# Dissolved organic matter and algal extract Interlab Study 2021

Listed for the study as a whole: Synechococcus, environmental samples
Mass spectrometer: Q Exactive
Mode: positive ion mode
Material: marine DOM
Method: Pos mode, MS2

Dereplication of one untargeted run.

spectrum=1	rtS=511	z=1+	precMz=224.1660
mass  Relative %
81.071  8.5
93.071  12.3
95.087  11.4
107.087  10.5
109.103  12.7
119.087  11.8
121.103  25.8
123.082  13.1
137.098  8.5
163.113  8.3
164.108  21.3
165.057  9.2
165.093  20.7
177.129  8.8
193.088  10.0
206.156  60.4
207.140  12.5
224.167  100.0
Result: Peaks explained: 206.156 C13H20NO+, 165.093 C10H13O2+, 164.108 C10H14NO+. Composition C13H22NO2+; not identified further. Estimated probability 1.00.

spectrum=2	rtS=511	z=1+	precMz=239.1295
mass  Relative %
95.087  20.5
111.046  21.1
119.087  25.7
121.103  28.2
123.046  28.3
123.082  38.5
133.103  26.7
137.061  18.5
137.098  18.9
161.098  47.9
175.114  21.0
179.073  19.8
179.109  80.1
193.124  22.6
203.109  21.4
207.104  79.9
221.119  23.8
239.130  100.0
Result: Peaks explained: 207.104 C12H15O3+, 179.109 C11H15O2+. Level 3: related to the [M+H]+ ion of Methyl jasmonate, CCC=CCC1C(=O)CCC1CC(=O)OC, with +O -H2 (+13.9793 Da). Likely C13H18O4, observed as [M+H]+. The link is tentative.

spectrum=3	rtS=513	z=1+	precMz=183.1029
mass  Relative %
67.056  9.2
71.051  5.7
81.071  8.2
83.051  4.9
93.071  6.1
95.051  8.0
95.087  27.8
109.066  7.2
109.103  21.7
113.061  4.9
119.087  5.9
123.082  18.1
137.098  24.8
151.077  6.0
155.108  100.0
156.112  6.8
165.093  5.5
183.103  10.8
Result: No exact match. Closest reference: Geranic acid, CC(C)=CCCC(C)=CC(=O)O ([M+H-H2O]+ 151.1117), shifted by +31.9898 (+O2). Ion formula C10H15O3+. The link is tentative.
